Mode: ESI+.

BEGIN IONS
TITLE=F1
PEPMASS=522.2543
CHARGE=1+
107.086 4 C8H11+
111.044 3
135.080 10 C9H11O+
135.117 3
145.050 3
153.055 38 C8H9O3+
163.075 100 C10H11O2+
181.086 5 C10H13O3+
195.065 53 C10H11O4+
203.179 4 C15H23+
205.085 6 C12H13O3+
222.112 4 C12H16NO3+
223.097 10 C12H15O4+
240.123 3
END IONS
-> Ion C23H40NO12+, likely [M+NH4]+ of C23H36O12; structure open. (p = 0.98). Elutes at 309 s.

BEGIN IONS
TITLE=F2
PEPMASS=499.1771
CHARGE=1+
203.052 33 C6H12NaO6+
217.047 10 C10H10NaO4+
235.057 51 C10H12NaO5+
319.115 100 C15H20NaO6+
337.125 2
397.110 46 C16H22NaO10+
499.178 24 C21H32NaO12+ (precursor)
END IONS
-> Ion C21H32NaO12+, likely [M+Na]+ of C21H32O12; structure open. (p = 0.99). Elutes at 309 s.
Possible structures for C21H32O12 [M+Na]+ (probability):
Kanokoside A, CC(C)CC(=O)OC1OC=C(COC2OC(CO)C(O)C(O)C2O)C2C3OC3C(O)(CO)C12 0.24
something else 0.76

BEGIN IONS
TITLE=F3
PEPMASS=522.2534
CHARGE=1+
85.065 6 C5H9O+
95.049 5 C6H7O+
111.044 10 C6H7O2+
135.080 13 C9H11O+
147.044 5 C9H7O2+
153.054 72 C8H9O3+
163.075 64 C10H11O2+
179.070 5
181.087 12 C10H13O3+
195.065 100 C10H11O4+
205.086 11 C12H13O3+
223.097 13 C12H15O4+
247.117 5
307.154 6
END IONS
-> Ion C23H40NO12+, likely [M+NH4]+ of C23H36O12; structure open. (p = 0.99). Elutes at 310 s.

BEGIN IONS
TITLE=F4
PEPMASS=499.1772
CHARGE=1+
203.052 35 C6H12NaO6+
217.047 11 C10H10NaO4+
235.057 51 C10H12NaO5+
319.115 100 C15H20NaO6+
337.125 2
397.110 46 C16H22NaO10+
499.178 25 C21H32NaO12+ (precursor)
END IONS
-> Ion C21H32NaO12+, likely [M+Na]+ of C21H32O12; structure open. (p = 0.99). Elutes at 310 s.
Possible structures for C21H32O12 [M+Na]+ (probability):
Kanokoside A, CC(C)CC(=O)OC1OC=C(COC2OC(CO)C(O)C(O)C2O)C2C3OC3C(O)(CO)C12 0.24
something else 0.76

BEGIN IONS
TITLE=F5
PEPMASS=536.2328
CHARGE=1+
94.065 5 C6H8N+
95.049 49 C6H7O+
105.070 8 C8H9+
111.044 3 C6H7O2+
133.065 17 C9H9O+
151.075 17 C9H11O2+
161.059 55
177.054 5 C10H9O3+
179.070 100
197.081 20 C10H13O4+
215.091 4 C10H15O5+
221.081 4 C12H13O4+
239.091 56 C12H15O5+
299.061 3
END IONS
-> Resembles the [M+NH4]+ spectrum of a known compound (CC(=O)OCC1(O)C(O)CC2C(COC3OC(CO)C(O)C(O)C3O)=COC(OC(=O)CC(C)C)C21, m/z 538.2494); the precursor differs by -H2. That gives C23H34O13 ([M+NH4]+). Treat the relationship as a lead only. Elutes at 311 s.

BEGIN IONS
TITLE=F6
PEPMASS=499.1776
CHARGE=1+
56.048 1
121.111 1
147.044 1
163.039 5 C9H7O3+
183.960 1
203.052 32 C6H12NaO6+
217.047 9 C10H10NaO4+
235.057 47 C10H12NaO5+
319.115 100 C15H20NaO6+
337.125 3
397.110 43 C16H22NaO10+
499.174 23 C21H32NaO12+ (precursor)
END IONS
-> Ion C21H32NaO12+, likely [M+Na]+ of C21H32O12; structure open. Class: Prenol lipids. (p = 0.99). Elutes at 311 s.
Possible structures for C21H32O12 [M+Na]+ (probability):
Kanokoside A, CC(C)CC(=O)OC1OC=C(COC2OC(CO)C(O)C(O)C2O)C2C3OC3C(O)(CO)C12 0.24
something else 0.76

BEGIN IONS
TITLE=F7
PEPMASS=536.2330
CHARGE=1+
94.066 4 C6H8N+
95.049 47 C6H7O+
105.070 9 C8H9+
133.065 22 C9H9O+
151.075 18 C9H11O2+
161.059 73
178.086 3 C10H12NO2+
179.070 100
197.081 5 C10H13O4+
215.091 4 C10H15O5+
221.080 5 C12H13O4+
239.091 62 C12H15O5+
299.062 4
323.148 3
END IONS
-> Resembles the [M+NH4]+ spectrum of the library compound (CC(=O)OCC1(O)C(O)CC2C(COC3OC(CO)C(O)C(O)C3O)=COC(OC(=O)CC(C)C)C21, m/z 538.2494); the precursor differs by -H2. Likely C23H34O13, observed as [M+NH4]+. The link is tentative. Elutes at 312 s.

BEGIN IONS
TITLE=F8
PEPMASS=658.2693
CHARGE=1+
95.049 7 C6H7O+
105.070 5 C8H9+
133.065 10 C9H9O+
147.044 5 C9H7O2+
151.075 3
161.059 24
163.039 100 C9H7O3+
179.070 13
181.049 3
197.080 3
343.117 4
359.112 33 C19H19O7+
361.128 3
521.165 3
END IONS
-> Ion C30H44NO15+, likely [M+NH4]+ of C30H40O15; structure open. (p = 0.99). Elutes at 313 s.

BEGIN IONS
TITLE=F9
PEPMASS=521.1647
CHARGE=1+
85.029 5 C4H5O2+
95.049 5 C6H7O+
97.029 6 C5H5O2+
105.070 40 C8H9+
123.044 6 C7H7O2+
133.065 55 C9H9O+
147.044 58 C9H7O2+
161.059 100
163.039 63 C9H7O3+
165.055 6 C9H9O3+
179.070 26
181.049 20 C9H9O4+
273.075 16 C15H13O5+
521.164 14 C25H29O12+ (precursor)
END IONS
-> Composition C25H29O12+; not identified further. (p = 1.00). Elutes at 313 s.

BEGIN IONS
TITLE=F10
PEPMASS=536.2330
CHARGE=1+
85.065 4
94.065 4
95.050 48 C6H7O+
105.070 12 C8H9+
111.044 3
133.065 22 C9H9O+
151.075 16 C9H11O2+
161.060 89
179.070 100
215.091 3
221.080 4
239.091 54 C12H15O5+
299.061 4 C9H15O11+
323.148 13 C17H23O6+
END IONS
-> Ion C23H38NO13+, likely [M+NH4]+ of C23H34O13; structure open. (p = 0.99). Elutes at 313 s.

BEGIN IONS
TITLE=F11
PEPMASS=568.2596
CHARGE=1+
94.066 3
95.049 27 C6H7O+
105.070 5 C8H9+
111.044 2
133.065 9 C9H9O+
135.043 2
151.075 15 C9H11O2+
161.059 31
165.054 4
179.070 100
197.081 19 C10H13O4+
221.080 2
225.075 4
239.091 47 C12H15O5+
END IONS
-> Ion C24H42NO14+, likely [M+NH4]+ of C24H38O14; structure open. (p = 0.92). Elutes at 313 s.

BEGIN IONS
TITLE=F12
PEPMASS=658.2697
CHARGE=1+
95.049 38 C6H7O+
105.070 16 C8H9+
133.065 35 C9H9O+
147.044 20 C9H7O2+
151.075 18 C9H11O2+
161.059 76
163.039 66 C9H7O3+
179.070 100
197.081 20 C10H13O4+
215.091 5 C10H15O5+
325.092 5 C15H17O8+
343.118 11 C19H19O6+
359.112 23 C19H19O7+
361.128 40 C19H21O7+
END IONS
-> Ion C30H44NO15+, likely [M+NH4]+ of C30H40O15; structure open. (p = 0.99). Elutes at 314 s.

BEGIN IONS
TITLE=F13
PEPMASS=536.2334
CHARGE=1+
94.065 4
95.049 44 C6H7O+
105.070 8 C8H9+
111.044 3
133.065 15 C9H9O+
151.075 16 C9H11O2+
161.059 56
177.054 2
178.086 2
179.070 100
215.091 3
221.081 5 C12H13O4+
239.091 52 C12H15O5+
299.061 5 C9H15O11+
END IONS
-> Ion C23H38NO13+, likely [M+NH4]+ of C23H34O13; structure open. Class: Prenol lipids. (p = 0.99). Elutes at 315 s.

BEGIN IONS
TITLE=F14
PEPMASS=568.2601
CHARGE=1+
94.066 3
95.049 25 C6H7O+
105.070 3
109.065 2
133.065 8 C9H9O+
151.075 15 C9H11O2+
161.059 26
165.055 3
178.086 2
179.070 100
197.080 2
221.080 3
225.075 4 C11H13O5+
239.091 44 C12H15O5+
END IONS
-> Ion C24H42NO14+, likely [M+NH4]+ of C24H38O14; structure open. Class: Prenol lipids. (p = 0.92). Elutes at 315 s.

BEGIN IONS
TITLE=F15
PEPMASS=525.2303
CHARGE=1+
245.063 8 C8H14NaO7+
259.167 6 C15H24NaO2+
261.073 4
261.182 1
267.158 1
268.162 2
287.037 8 C9H12NaO9+
289.053 100 C9H14NaO9+
345.169 2
346.172 7
363.142 1
423.125 19 C18H24NaO10+
481.241 5 C23H38NaO9+
525.232 44 C24H38NaO11+ (precursor)
END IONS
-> Ion C24H38NaO11+, likely [M+Na]+ of C24H38O11; structure open. (p = 0.91). Elutes at 315 s.

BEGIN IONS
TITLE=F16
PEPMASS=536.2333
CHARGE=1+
94.066 5 C6H8N+
95.049 46 C6H7O+
105.070 8 C8H9+
111.044 2 C6H7O2+
133.065 15 C9H9O+
151.075 18 C9H11O2+
161.059 48
177.054 2 C10H9O3+
178.085 3 C10H12NO2+
179.070 100
197.081 2 C10H13O4+
221.081 4 C12H13O4+
239.091 62 C12H15O5+
299.061 5
END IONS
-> Level 3: related to the [M+NH4]+ ion of a known compound, CC(=O)OCC1(O)C(O)CC2C(COC3OC(CO)C(O)C(O)C3O)=COC(OC(=O)CC(C)C)C21, with -H2 (-2.0157 Da). Ion C23H38NO13+, neutral C23H34O13. The formula is firmer than the structure. Elutes at 316 s.

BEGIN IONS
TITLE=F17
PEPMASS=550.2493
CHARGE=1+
93.070 7 C7H9+
95.049 31 C6H7O+
95.086 5 C7H11+
105.070 8 C8H9+
109.101 9
133.065 10 C9H9O+
135.117 8
147.117 6
151.075 17 C9H11O2+
161.060 29
179.070 100
184.073 8
203.179 9
239.091 43 C12H15O5+
END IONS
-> Level 3: related to the [M+NH4]+ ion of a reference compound, CC(=O)OCC1(O)C(O)CC2C(COC3OC(CO)C(O)C(O)C3O)=COC(OC(=O)CC(C)C)C21, with +C (+12.0000 Da). Formula C24H36O13, [M+NH4]+. The formula is firmer than the structure. Elutes at 316 s.

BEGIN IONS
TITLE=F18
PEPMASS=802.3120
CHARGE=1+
95.050 2
105.070 3
133.065 5 C9H9O+
147.044 100 C9H7O2+
153.054 1
161.059 11
165.054 2
179.070 5
195.066 2
309.096 2
343.117 38 C19H19O6+
483.150 2
END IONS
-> Ion C36H52NO19+, likely [M+NH4]+ of C36H48O19; structure open. (p = 0.90). Elutes at 316 s.

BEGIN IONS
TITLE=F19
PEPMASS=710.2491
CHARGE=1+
94.065 3
95.049 52 C6H7O+
105.070 5 C8H9+
109.065 3
111.044 3
133.065 11 C9H9O+
137.060 2
151.075 19 C9H11O2+
161.059 37
179.070 100
197.081 3
221.081 6 C12H13O4+
239.091 40 C12H15O5+
256.117 2
END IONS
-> Tentative composition C29H44NO19+. (p = 0.67). Elutes at 317 s.

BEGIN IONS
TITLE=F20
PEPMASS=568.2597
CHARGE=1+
94.065 3
95.049 25 C6H7O+
97.029 2
105.070 5 C8H9+
133.065 7 C9H9O+
147.044 3
151.075 15 C9H11O2+
161.059 26
165.055 4 C9H9O3+
179.070 100
197.081 13 C10H13O4+
221.081 2
225.075 4 C11H13O5+
239.091 42 C12H15O5+
END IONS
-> Ion C24H42NO14+, likely [M+NH4]+ of C24H38O14; structure open. Class: Prenol lipids. (p = 0.92). Elutes at 317 s.

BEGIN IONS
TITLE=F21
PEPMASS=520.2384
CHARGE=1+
94.065 5 C6H8N+
95.049 44 C6H7O+
99.044 4
105.070 4 C8H9+
111.044 3 C6H7O2+
133.065 8 C9H9O+
145.049 9
151.075 16 C9H11O2+
161.059 23
178.086 3 C10H12NO2+
179.070 100
221.081 3 C12H13O4+
239.091 31 C12H15O5+
315.107 3
END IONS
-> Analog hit: a known compound | CC(=O)OCC1(O)C(O)CC2C(COC3OC(CO)C(O)C(O)C3O)=COC(OC(=O)CC(C)C)C21 | [M+NH4]+ | delta -18.0106 | -H2O. That gives C23H38NO12+. The link is tentative. Elutes at 318 s.

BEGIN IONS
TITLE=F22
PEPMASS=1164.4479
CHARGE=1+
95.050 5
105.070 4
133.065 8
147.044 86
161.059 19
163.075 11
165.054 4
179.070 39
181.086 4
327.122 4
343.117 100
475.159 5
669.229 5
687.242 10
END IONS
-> Unassigned. Elutes at 318 s.

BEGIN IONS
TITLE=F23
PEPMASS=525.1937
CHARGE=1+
179.070 2
183.026 3
185.042 4
245.063 6 C8H14NaO7+
259.166 4 C15H24NaO2+
261.073 21 C12H14NaO5+
263.089 3
277.177 3
279.083 5 C12H16NaO6+
287.037 4 C9H12NaO9+
289.052 49 C9H14NaO9+
363.141 11 C17H24NaO7+
423.125 100 C18H24NaO10+
481.241 5
END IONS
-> Composition C23H34NaO12+; not identified further. Class: Prenol lipids. (p = 0.99). Elutes at 319 s.

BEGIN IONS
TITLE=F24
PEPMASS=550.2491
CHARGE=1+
94.065 5
95.049 31 C6H7O+
105.070 6 C8H9+
109.101 3
133.065 11 C9H9O+
151.075 16 C9H11O2+
161.059 29
163.075 2
178.086 2
179.070 100
203.179 4
223.096 8 C12H15O4+
238.107 2
239.091 38 C12H15O5+
END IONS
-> Composition C24H40NO13+; not identified further. (p = 1.00). Elutes at 319 s.

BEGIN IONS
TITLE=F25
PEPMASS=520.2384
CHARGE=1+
94.066 5 C6H8N+
95.049 45 C6H7O+
99.044 4
105.070 4 C8H9+
127.039 4
133.065 6 C9H9O+
145.049 12
149.133 3
151.075 16 C9H11O2+
161.059 25
179.070 100
239.091 37 C12H15O5+
338.138 5
356.149 5
END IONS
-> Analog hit: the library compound | CC(=O)OCC1(O)C(O)CC2C(COC3OC(CO)C(O)C(O)C3O)=COC(OC(=O)CC(C)C)C21 | [M+NH4]+ | delta -18.0106 | -H2O. Ion formula C23H38NO12+. Treat the relationship as a lead only. Elutes at 319 s.

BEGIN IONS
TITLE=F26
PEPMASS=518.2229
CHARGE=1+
85.029 48 C4H5O2+
97.029 15 C5H5O2+
103.039 53 C4H7O3+
109.029 11 C6H5O2+
127.039 100 C6H7O3+
145.049 99 C6H9O4+
163.060 62 C6H11O5+
179.070 17
187.060 10 C8H11O5+
195.101 27 C11H15O3+
239.091 13 C12H15O5+
271.080 19
289.091 13 C12H17O8+
307.102 13 C12H19O9+
END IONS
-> Ion C23H36NO12+, likely [M+NH4]+ of C23H32O12; structure open. (p = 0.99). Elutes at 319 s.
Possible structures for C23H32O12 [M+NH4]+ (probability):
C=CCc1cc(OC)c(OC2OC(COC(=O)CC(C)(O)CC(=O)O)C(O)C(O)C2O)c(OC)c1 (in silico) 0.22
something else 0.78

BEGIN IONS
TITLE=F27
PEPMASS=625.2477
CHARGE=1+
85.029 8 C4H5O2+
107.086 14 C8H11+
117.070 23 C9H9+
119.086 8 C9H11+
127.039 15 C6H7O3+
133.065 10 C9H9O+
135.080 42 C9H11O+
145.065 38 C10H9O+
163.075 100 C10H11O2+
181.086 43 C10H13O3+
199.096 89 C10H15O4+
223.096 62 C12H15O4+
241.107 40 C12H17O5+
323.112 33 C16H19O7+
END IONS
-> Composition C30H41O14+; not identified further. (p = 1.00). Elutes at 320 s.

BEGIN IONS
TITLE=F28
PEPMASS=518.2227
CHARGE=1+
85.029 47 C4H5O2+
95.049 7 C6H7O+
97.029 16 C5H5O2+
103.039 56 C4H7O3+
109.029 10 C6H5O2+
127.039 100 C6H7O3+
145.049 86 C6H9O4+
163.060 40 C6H11O5+
179.070 14
187.060 9 C8H11O5+
195.101 23
239.091 9
271.081 13 C12H15O7+
289.092 8 C12H17O8+
END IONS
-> Level 3: related to the [M+NH4]+ ion of 2-(hydroxymethyl)-6-[[3,4,5-trihydroxy-6-(4-prop-2-enylphenoxy)oxan-2-yl]methoxy]oxane-3,4,5-triol, C=CCc1ccc(OC2OC(COC3OC(CO)C(O)C(O)C3O)C(O)C(O)C2O)cc1, with +C2H2O (+42.0106 Da). Ion C23H36NO12+, neutral C23H32O12. The link is tentative. Elutes at 320 s.

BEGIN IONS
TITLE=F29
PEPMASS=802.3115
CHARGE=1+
95.049 1
105.070 3
133.065 5 C9H9O+
147.044 100 C9H7O2+
151.075 1
161.059 11
165.054 2
178.086 1
179.070 5
343.117 36 C19H19O6+
END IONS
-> Ion C36H52NO19+, likely [M+NH4]+ of C36H48O19; structure open. (p = 0.90). Elutes at 321 s.

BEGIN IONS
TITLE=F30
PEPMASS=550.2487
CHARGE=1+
94.065 4
95.049 31 C6H7O+
105.070 4 C8H9+
109.065 2
111.044 2
133.065 7 C9H9O+
151.075 17 C9H11O2+
161.060 20
178.086 2
179.070 100
221.080 2
238.107 2
239.091 24 C12H15O5+
256.117 2
END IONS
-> Composition C24H40NO13+; not identified further. (p = 1.00). Elutes at 322 s.

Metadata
Species: Viburnum dentatum
MS platform: Orbitrap Fusion
Sample: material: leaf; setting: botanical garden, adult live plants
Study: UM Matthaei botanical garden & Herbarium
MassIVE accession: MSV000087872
